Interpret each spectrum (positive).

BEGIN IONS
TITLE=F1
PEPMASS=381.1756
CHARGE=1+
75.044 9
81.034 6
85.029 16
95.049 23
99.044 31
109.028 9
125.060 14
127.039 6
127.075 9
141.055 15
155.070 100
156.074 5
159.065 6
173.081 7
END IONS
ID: Fragment formulas: 155.070 C8H11O3+, 141.055 C7H9O3+, 125.060 C7H9O2+, 99.044 C5H7O2+, 95.049 C6H7O+, 85.029 C4H5O2+. Ion formula C16H29O10+; adduct and structure open. tR 335 s.
Possible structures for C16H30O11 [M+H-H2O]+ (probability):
- COCC1OC(OC2C(COC)OC(O)C(OC)C2O)C(OC)C(O)C1O (30%)
- COCC1OC(OC2C(COC)OC(O)C(O)C2OC)C(O)C(OC)C1O (12%)
- none of these (58%)

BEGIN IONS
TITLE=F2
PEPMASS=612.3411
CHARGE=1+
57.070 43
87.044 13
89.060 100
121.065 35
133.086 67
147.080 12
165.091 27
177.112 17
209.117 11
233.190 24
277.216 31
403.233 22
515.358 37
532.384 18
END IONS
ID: Assigned ions: 133.086 C6H13O3+, 89.060 C4H9O2+. Ion C28H54NO11S+, likely [M+NH4]+ of C28H50O11S; structure open. tR 356 s.
Possible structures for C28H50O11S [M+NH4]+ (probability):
- CC(C)(C)CC(C)(C)c1ccc(OCCOCCOCCOCCOCCOCCOCCOS(=O)(=O)O)cc1 (in silico) (17%)
- none of these (83%)

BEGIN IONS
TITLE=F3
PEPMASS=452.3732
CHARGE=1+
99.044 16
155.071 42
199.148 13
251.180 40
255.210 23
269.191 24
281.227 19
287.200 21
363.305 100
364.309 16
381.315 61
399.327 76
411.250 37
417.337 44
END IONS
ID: Peaks explained: 417.337 C27H45O3+, 399.327 C27H43O2+, 381.315 C27H41O+, 363.305 C27H39+, 155.071 C8H11O3+, 99.044 C5H7O2+. Ion C27H50NO4+, likely [M+NH4]+ of C27H46O4; structure open. Class: Steroids and steroid derivatives. tR 330 s.

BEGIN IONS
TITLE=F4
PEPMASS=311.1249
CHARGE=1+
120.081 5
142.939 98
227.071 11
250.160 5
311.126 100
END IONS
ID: Unknown. tR 347 s.

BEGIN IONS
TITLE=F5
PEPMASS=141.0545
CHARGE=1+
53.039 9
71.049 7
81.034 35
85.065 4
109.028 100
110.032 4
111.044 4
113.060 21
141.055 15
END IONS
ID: Peaks explained: 109.028 C6H5O2+, 81.034 C5H5O+. Ion formula C7H9O3+; adduct and structure open. tR 339 s.

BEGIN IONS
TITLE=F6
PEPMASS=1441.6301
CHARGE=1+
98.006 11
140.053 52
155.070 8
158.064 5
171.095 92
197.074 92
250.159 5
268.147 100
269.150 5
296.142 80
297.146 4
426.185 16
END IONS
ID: Unassigned. tR 349 s.

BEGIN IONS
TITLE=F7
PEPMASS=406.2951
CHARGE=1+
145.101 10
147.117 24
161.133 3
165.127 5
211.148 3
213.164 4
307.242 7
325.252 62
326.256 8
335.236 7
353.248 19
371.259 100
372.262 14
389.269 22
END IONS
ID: Main product ions: 389.269 C24H37O4+, 371.259 C24H35O3+, 353.248 C24H33O2+, 325.252 C23H33O+, 147.117 C11H15+, 145.101 C11H13+. Ion formula C24H40NO4+; adduct and structure open. tR 330 s.

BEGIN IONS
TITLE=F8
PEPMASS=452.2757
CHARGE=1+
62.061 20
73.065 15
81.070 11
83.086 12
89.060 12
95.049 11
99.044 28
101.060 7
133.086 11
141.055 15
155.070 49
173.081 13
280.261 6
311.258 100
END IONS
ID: Assigned ions: 311.258 C19H35O3+, 155.070 C8H11O3+, 141.055 C7H9O3+, 99.044 C5H7O2+, 73.065 C4H9O+, 62.061 C2H8NO+. Lipid: LPE 16:1 (C21H42NO7P, [M+H]+). tR 349 s.

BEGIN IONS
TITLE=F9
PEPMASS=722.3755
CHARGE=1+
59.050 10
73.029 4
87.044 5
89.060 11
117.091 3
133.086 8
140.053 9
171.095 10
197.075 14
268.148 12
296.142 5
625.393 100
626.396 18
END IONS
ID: Ion formula C32H61NNaO13S+; adduct and structure open. Another ion of the same compound would help confirm this. tR 359 s.

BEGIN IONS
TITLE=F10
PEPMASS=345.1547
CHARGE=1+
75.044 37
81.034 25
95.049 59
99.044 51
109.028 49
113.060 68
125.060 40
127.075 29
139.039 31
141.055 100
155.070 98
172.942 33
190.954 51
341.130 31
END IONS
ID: Assigned ions: 155.070 C8H11O3+, 141.055 C7H9O3+, 113.060 C6H9O2+, 109.028 C6H5O2+, 99.044 C5H7O2+, 95.049 C6H7O+. Ion formula C16H25O8+; adduct and structure open. tR 339 s.

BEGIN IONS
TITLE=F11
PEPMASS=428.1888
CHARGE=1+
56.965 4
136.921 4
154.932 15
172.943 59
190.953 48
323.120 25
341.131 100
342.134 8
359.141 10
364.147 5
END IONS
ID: No confident match or formula. tR 333 s.

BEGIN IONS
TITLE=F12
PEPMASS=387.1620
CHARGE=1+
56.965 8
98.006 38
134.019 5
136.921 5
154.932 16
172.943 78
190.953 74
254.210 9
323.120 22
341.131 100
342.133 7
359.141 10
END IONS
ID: Unknown. tR 347 s.

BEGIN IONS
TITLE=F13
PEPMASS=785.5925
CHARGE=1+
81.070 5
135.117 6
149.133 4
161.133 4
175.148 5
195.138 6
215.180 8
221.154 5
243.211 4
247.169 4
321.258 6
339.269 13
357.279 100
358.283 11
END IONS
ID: Fragments: 357.279 C24H37O2+, 339.269 C24H35O+. Ion formula C48H81O8+; adduct and structure open. tR 344 s.
Possible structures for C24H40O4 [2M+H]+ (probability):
- Deoxycholic acid, CC(CCC(=O)O)C1CCC2C3CCC4CC(O)CCC4(C)C3CC(O)C12C (30%)
- ChenoDeoxyCholic acid, CC(CCC(=O)O)C1CCC2C3C(O)CC4CC(O)CCC4(C)C3CCC12C (13%)
- Hyodeoxycholic acid, CC(CCC(=O)O)C1CCC2C3CC(O)C4CC(O)CCC4(C)C3CCC12C (5%)
- CC(CCC(=O)O)C1CCC2C3CCC4CC(O)CCC4(C)C3C(O)CC12C (4%)
- 1beta,3alpha-Dihydroxy-5beta-cholan-24-oic Acid, CC(CCC(=O)O)C1CCC2C3CCC4CC(O)CC(O)C4(C)C3CCC12C (3%)
- none of these (45%)

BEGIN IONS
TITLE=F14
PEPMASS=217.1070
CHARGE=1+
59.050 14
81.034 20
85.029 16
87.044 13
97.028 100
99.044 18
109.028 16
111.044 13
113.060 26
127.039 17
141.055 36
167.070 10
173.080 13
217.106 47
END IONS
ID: Main product ions: 141.055 C7H9O3+, 127.039 C6H7O3+, 113.060 C6H9O2+, 99.044 C5H7O2+, 97.028 C5H5O2+, 81.034 C5H5O+. Ion formula C10H17O5+; adduct and structure open. tR 338 s.

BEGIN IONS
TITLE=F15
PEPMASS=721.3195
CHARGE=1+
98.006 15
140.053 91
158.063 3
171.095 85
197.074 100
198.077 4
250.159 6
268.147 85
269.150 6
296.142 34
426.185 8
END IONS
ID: Fragments: 268.147 C13H22N3OS+, 197.074 C9H13N2OS+, 171.095 C8H15N2S+, 140.053 C7H10NS+. Level 2: Ritonavir | C37H48N6O5S2 | [M+H]+ | O(Cc1cncs1)C(=O)NC(Cc1ccccc1)C(O)CC(Cc1ccccc1)NC(=O)C(NC(=O)N(C)Cc1csc(C(C)C)n1)C(C)C. tR 349 s.

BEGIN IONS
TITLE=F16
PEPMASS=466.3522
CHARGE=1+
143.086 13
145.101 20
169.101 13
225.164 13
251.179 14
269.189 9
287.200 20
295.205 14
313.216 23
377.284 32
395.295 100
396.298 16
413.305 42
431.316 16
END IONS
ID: Fragment formulas: 431.316 C27H43O4+, 413.305 C27H41O3+, 395.295 C27H39O2+, 377.284 C27H37O+, 251.179 C19H23+, 145.101 C11H13+. Ion C27H48NO5+, likely [M+NH4]+ of C27H44O5; structure open. tR 329 s.
Possible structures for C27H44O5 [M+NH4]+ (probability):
- 3alpha,12alpha-Dihydroxy-7-oxo-5beta-cholestan-26-oic acid, CC(CCCC(C)C1CCC2C3C(=O)CC4CC(O)CCC4(C)C3CC(O)C12C)C(=O)O (15%)
- CC1(C)CCC(C(C)(O)C2CCC3(O)C4=CCC5CC(O)C(O)CC5(C)C4CCC23C)O1 (4%)
- none of these (81%)

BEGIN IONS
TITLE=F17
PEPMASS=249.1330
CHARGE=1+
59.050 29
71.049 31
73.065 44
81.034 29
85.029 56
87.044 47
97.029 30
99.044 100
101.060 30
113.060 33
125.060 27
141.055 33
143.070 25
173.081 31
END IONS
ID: Ion formula C11H21O6+; adduct and structure open. tR 341 s.

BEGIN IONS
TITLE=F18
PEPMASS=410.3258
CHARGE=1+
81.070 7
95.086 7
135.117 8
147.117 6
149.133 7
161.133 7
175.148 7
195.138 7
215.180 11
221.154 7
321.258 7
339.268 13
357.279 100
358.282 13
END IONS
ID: Fragments: 357.279 C24H37O2+, 339.268 C24H35O+, 215.180 C16H23+, 135.117 C10H15+. ChenoDeoxyCholic acid, CC(CCC(=O)O)C1CCC2C3C(O)CC4CC(O)CCC4(C)C3CCC12C or a close isomer (C24H40O4, [M+NH4]+). tR 343 s.
Possible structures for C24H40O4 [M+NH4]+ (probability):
- Deoxycholic acid, CC(CCC(=O)O)C1CCC2C3CCC4CC(O)CCC4(C)C3CC(O)C12C (30%)
- ChenoDeoxyCholic acid, CC(CCC(=O)O)C1CCC2C3C(O)CC4CC(O)CCC4(C)C3CCC12C (11%)
- Hyodeoxycholic acid, CC(CCC(=O)O)C1CCC2C3CC(O)C4CC(O)CCC4(C)C3CCC12C (9%)
- 11beta,12beta-Dihydroxy-5beta-cholan-24-oic Acid, CC(CCC(=O)O)C1CCC2C3CCC4CCCCC4(C)C3C(O)C(O)C12C (5%)
- CC(CCC(=O)O)C1CCC2C3CCC4CC(O)CCC4(C)C3C(O)CC12C (5%)
- none of these (40%)

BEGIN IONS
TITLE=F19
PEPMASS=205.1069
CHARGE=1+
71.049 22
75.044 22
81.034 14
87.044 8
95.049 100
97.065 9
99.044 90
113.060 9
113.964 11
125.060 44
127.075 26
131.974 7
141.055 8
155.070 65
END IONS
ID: Main product ions: 155.070 C8H11O3+, 125.060 C7H9O2+, 99.044 C5H7O2+, 95.049 C6H7O+. Ion formula C9H17O5+; adduct and structure open. tR 340 s.

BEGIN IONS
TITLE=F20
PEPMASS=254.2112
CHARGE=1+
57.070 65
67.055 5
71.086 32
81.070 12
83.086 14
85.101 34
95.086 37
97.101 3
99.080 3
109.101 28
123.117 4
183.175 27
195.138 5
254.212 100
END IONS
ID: Main product ions: 95.086 C7H11+, 85.101 C6H13+, 71.086 C5H11+, 57.070 C4H9+. Ion formula C15H28NO2+; adduct and structure open. tR 340 s.

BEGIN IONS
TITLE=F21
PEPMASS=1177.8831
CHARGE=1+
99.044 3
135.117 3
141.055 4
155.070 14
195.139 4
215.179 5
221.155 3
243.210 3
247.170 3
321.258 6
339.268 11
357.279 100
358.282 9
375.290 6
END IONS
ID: No annotation. tR 345 s.

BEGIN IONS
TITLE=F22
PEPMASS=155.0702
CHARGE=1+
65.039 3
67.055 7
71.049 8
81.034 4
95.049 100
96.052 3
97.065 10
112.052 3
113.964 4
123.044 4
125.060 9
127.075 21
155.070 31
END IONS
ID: Assigned ions: 127.075 C7H11O2+, 123.044 C7H7O2+, 95.049 C6H7O+, 67.055 C5H7+, 65.039 C5H5+. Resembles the [M+H]+ spectrum of 3,4-Dimethoxy-5-hydroxybenzaldehyde (COc1cc(C=O)cc(O)c1OC, m/z 183.0652); the precursor differs by -CO. Ion C8H11O3+, neutral C8H10O3. The scaffold is a hypothesis. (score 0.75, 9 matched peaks). tR 363 s.

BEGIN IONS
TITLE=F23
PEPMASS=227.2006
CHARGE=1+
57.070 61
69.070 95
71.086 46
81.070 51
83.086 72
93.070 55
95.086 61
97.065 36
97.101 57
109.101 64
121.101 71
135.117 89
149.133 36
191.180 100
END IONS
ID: Fragments: 191.180 C14H23+, 69.070 C5H9+. Ion formula C14H27O2+; adduct and structure open. tR 340 s.

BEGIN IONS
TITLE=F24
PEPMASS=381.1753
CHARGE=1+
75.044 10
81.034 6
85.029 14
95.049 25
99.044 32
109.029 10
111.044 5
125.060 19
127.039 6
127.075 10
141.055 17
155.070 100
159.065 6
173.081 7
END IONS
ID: Ion formula C16H29O10+; adduct and structure open. tR 361 s.
Possible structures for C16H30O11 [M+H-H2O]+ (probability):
- COCC1OC(OC2C(COC)OC(O)C(OC)C2O)C(OC)C(O)C1O (30%)
- COCC1OC(OC2C(COC)OC(O)C(O)C2OC)C(O)C(OC)C1O (12%)
- none of these (58%)

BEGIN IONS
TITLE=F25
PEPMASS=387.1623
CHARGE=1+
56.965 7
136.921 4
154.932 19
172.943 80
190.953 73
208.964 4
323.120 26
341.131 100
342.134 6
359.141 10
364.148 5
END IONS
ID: No confident match or formula. tR 332 s.

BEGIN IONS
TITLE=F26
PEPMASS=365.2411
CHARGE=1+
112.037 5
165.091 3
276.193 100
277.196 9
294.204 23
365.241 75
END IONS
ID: Main product ions: 294.204 C15H29NNaO3+, 276.193 C15H27NNaO2+, 112.037 C3H7NNaO2+. Ion C18H34N2NaO4+, likely [M+Na]+ of C18H34N2O4; structure open. tR 345 s.
Possible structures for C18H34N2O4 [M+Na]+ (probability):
- CCCCCCCCCCCC(=O)N(C)CC(=O)NC(C)C(=O)O (in silico) (16%)
- none of these (84%)

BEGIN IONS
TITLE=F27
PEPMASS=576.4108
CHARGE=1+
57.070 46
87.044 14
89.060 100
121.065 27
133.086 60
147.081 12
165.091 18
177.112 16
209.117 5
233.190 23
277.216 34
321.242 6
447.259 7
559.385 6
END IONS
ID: Peaks explained: 133.086 C6H13O3+, 89.060 C4H9O2+. Ion formula C30H58NO9+; adduct and structure open. tR 356 s.

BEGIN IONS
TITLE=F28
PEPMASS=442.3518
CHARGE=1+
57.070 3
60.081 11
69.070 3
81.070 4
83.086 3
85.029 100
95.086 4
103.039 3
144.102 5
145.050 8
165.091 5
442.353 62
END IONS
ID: [M+H]+ of CAR 18:1;O, C25H47NO5 (rule-based lipid annotation). tR 364 s.

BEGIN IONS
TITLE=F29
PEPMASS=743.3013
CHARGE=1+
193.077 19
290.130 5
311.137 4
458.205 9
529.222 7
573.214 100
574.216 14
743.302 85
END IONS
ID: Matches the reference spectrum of Ritonavir. Formula C37H48N6O5S2, ion [M+Na]+, structure CC(C)c1nc(CN(C)C(=O)NC(C(=O)NC(Cc2ccccc2)CC(O)C(Cc2ccccc2)NC(=O)OCc2cncs2)C(C)C)cs1. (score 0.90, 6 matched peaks). tR 348 s.

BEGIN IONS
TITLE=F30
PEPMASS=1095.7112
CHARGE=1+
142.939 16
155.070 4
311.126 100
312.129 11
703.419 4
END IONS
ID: No annotation. tR 345 s.

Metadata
Organism or sample type: Homo sapiens
MS platform: Q Exactive
Material: stool
Treatment: stored in buffer
Method: C18 RP UHPLC positive, Q Exactive
Data set: Neurogerm Core buffer-stored samples.
Keywords: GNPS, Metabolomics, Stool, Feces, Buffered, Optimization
